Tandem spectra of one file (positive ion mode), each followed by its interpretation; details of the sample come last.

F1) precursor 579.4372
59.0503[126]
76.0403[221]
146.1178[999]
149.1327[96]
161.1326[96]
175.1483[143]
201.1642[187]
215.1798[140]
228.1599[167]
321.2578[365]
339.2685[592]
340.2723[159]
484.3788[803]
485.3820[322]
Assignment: C33H59N2O6+; most likely C33H55NO6 as [M+NH4]+. No structure assigned. RT 998 s.
Peak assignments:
- 484.3788 C31H50NO3+
- 228.1599 C12H22NO3+
- 215.1798 C16H23+
- 201.1642 C15H21+
- 175.1483 C13H19+
- 161.1326 C12H17+
- 149.1327 C11H17+
- 146.1178 C7H16NO2+
- 76.0403 C2H6NO2+
- 59.0503 C3H7O+

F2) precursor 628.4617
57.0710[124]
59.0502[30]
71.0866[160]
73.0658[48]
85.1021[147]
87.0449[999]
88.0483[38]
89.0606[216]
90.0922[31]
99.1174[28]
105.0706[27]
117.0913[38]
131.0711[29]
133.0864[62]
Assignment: C31H66NO11+; most likely C31H62O11 as [M+NH4]+. No structure assigned. RT 998 s.
Peak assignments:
- 133.0864 C6H13O3+
- 89.0606 C4H9O2+
- 87.0449 C4H7O2+
- 85.1021 C6H13+
- 73.0658 C4H9O+
- 71.0866 C5H11+

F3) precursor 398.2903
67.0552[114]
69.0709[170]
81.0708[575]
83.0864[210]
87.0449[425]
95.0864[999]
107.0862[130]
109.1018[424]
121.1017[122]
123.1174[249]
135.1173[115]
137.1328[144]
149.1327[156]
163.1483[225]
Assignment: C22H40NO5+; most likely C22H36O5 as [M+NH4]+. No structure assigned. RT 999 s.
Peak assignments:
- 163.1483 C12H19+
- 149.1327 C11H17+
- 137.1328 C10H17+
- 135.1173 C10H15+
- 123.1174 C9H15+
- 121.1017 C9H13+
- 109.1018 C8H13+
- 107.0862 C8H11+
- 95.0864 C7H11+
- 87.0449 C4H7O2+
- 83.0864 C6H11+
- 81.0708 C6H9+
- 69.0709 C5H9+
- 67.0552 C5H7+

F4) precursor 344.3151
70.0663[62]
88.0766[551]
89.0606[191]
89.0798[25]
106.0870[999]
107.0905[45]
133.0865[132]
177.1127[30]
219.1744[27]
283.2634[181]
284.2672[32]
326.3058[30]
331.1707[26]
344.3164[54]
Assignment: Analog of Lauryl diethanolamide (CCCCCCCCCCCC(=O)N(CCO)CCO); mass difference +56.0626, +C4H8. Ion C20H42NO3+, neutral C20H41NO3. Likely change: C4H8 more (longer chain). The scaffold is a hypothesis. RT 990 s.
Peak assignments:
- 344.3164 C20H42NO3+ precursor
- 326.3058 C20H40NO2+
- 283.2634 C18H35O2+
- 106.0870 C4H12NO2+
- 88.0766 C4H10NO+
- 70.0663 C4H8N+

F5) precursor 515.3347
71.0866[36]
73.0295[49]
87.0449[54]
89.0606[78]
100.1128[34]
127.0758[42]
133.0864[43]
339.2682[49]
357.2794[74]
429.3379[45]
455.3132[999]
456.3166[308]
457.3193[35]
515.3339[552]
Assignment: C29H48NaO6+; most likely C29H48O6 as [M+Na]+. No structure assigned. RT 999 s.
Peak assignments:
- 515.3339 C29H48NaO6+ precursor
- 455.3132 C27H44NaO4+
- 429.3379 C28H45O3+
- 357.2794 C24H37O2+
- 127.0758 C7H11O2+
- 87.0449 C4H7O2+
- 73.0295 C3H5O2+
Ranked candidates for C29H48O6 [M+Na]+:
- COC(=O)CCC(C)C1CCC2C3CCC4CC(OC)(OC)CCC4(C)C3CC(OC(C)=O)C12C 0.19
- CC(=O)OC1CCC2(C)C(CCC3C2CC(O)C2(C)C(C(C)CCC(=O)OCCCO)CCC32)C1 (in silico) 0.04
- something else 0.77

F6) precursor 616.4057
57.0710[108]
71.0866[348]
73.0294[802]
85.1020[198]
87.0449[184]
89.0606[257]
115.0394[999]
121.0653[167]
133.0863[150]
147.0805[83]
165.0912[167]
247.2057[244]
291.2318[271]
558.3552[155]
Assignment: C32H58NO10+; most likely C32H54O10 as [M+NH4]+. No structure assigned. RT 997 s.
Peak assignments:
- 291.2318 C19H31O2+
- 247.2057 C17H27O+
- 165.0912 C10H13O2+
- 147.0805 C10H11O+
- 133.0863 C6H13O3+
- 121.0653 C8H9O+
- 115.0394 C5H7O3+
- 89.0606 C4H9O2+
- 87.0449 C4H7O2+
- 85.1020 C6H13+
- 73.0294 C3H5O2+
- 71.0866 C5H11+
- 57.0710 C4H9+

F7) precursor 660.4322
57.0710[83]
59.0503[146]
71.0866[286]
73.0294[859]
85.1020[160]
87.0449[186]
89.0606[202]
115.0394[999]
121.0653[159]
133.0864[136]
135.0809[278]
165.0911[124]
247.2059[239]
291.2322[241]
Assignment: C34H62NO11+; most likely C34H58O11 as [M+NH4]+. No structure assigned. RT 992 s.
Peak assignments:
- 291.2322 C19H31O2+
- 247.2059 C17H27O+
- 165.0911 C10H13O2+
- 135.0809 C9H11O+
- 133.0864 C6H13O3+
- 121.0653 C8H9O+
- 115.0394 C5H7O3+
- 89.0606 C4H9O2+
- 87.0449 C4H7O2+
- 85.1020 C6H13+
- 73.0294 C3H5O2+
- 71.0866 C5H11+
- 59.0503 C3H7O+
- 57.0710 C4H9+

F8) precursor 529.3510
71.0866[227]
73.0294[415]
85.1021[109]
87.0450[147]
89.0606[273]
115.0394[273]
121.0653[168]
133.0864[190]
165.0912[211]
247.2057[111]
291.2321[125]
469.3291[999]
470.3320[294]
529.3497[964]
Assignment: C30H50NaO6+; most likely C30H50O6 as [M+Na]+. No structure assigned. RT 994 s.
Peak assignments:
- 529.3497 C30H50NaO6+ precursor
- 469.3291 C28H46NaO4+
- 291.2321 C19H31O2+
- 247.2057 C17H27O+
- 165.0912 C10H13O2+
- 121.0653 C8H9O+
- 115.0394 C5H7O3+
- 87.0450 C4H7O2+
- 85.1021 C6H13+
- 73.0294 C3H5O2+
- 71.0866 C5H11+

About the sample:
Organism or sample type: Fusarium fujikuroi
Mass spectrometer: Q Exactive
Treatment: unconditioned medium control
Medium: high-nitrogen ICI medium (60 mM NH4NO3)
Material: culture extract
Study: Fusarium
Accession: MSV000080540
